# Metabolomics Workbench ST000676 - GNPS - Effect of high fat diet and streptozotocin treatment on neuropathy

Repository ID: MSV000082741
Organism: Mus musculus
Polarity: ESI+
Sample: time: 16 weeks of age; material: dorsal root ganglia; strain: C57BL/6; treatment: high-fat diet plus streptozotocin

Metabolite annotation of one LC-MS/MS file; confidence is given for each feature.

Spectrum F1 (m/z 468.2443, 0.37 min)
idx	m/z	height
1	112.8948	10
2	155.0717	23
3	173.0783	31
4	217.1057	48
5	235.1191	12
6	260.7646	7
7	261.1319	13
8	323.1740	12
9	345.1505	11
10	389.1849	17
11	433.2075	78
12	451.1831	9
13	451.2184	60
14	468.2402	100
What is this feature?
The ion is C20H38NO11+. Likely class: Carboxylic acids and derivatives. Estimated probability 0.92.
Annotated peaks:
  468.2402 = precursor
  451.2184 = C20H35O11+
  433.2075 = C20H33O10+
  323.1740 = C17H25NO5+•
  261.1319 = C12H21O6+
  235.1191 = C13H17NO3+•
  217.1057 = C10H17O5+
  155.0717 = C11H9N+•

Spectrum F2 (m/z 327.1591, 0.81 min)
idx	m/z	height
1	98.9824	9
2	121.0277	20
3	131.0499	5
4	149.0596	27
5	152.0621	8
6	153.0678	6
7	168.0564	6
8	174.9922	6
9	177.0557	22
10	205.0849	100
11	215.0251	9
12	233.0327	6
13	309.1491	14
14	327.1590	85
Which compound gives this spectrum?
C20H23O4+; most likely C20H22O4 as [M+H]+. No structure assigned. Likely class: Organooxygen compounds. Estimated probability 0.99.
Annotated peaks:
  327.1590 = precursor
  309.1491 = C20H21O3+
  205.0849 = C12H13O3+
  149.0596 = C9H9O2+
  121.0277 = C7H5O2+
Chance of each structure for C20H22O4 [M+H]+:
  0.22 CCOc1ccc(C(=O)CCC(=O)c2ccc(OCC)cc2)cc1 (in silico)
  0.78 other

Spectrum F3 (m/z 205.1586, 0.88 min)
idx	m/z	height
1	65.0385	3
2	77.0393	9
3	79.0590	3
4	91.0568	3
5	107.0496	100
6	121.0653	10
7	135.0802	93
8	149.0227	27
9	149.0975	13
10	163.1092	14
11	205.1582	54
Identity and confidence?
The ion is C14H21O+. Estimated probability 1.00.
Annotated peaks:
  205.1582 = precursor
  135.0802 = C9H11O+
  121.0653 = C8H9O+
  107.0496 = C7H7O+
  77.0393 = C6H5+

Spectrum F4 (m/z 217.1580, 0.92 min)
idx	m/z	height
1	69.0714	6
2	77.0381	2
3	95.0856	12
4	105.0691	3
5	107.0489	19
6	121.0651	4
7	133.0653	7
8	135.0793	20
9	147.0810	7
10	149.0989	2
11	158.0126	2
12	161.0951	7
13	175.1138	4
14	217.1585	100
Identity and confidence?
The ion is C15H21O+. Estimated probability 1.00.
Annotated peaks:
  217.1585 = precursor
  161.0951 = C11H13O+
  147.0810 = C10H11O+
  135.0793 = C9H11O+
  133.0653 = C9H9O+
  121.0651 = C8H9O+
  107.0489 = C7H7O+
  105.0691 = C8H9+
  95.0856 = C7H11+
  77.0381 = C6H5+

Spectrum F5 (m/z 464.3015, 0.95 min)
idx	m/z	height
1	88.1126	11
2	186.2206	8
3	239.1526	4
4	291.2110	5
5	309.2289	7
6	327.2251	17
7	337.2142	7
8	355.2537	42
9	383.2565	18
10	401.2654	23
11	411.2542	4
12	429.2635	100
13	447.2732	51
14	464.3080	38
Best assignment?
C26H42NO6+; most likely C26H38O6 as [M+NH4]+. No structure assigned. Estimated probability 0.90.
Annotated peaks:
  447.2732 = C26H39O6+
  429.2635 = C26H37O5+
  411.2542 = C26H35O4+
  401.2654 = C25H37O4+
  383.2565 = C25H35O3+
  337.2142 = C23H29O2+
  186.2206 = C12H28N+
Chance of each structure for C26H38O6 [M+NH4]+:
  0.10 CC(CCC(=O)O)C1CCC2C3C(=O)CC4CC5(CCC4(C)C3CC(=O)C12C)OCCO5
  0.04 CC(CCC(=O)OCCO)C1CCC2C3CC(=O)C4CC(=O)CCC4(C)C3CC(=O)C12C (in silico)
  0.86 other
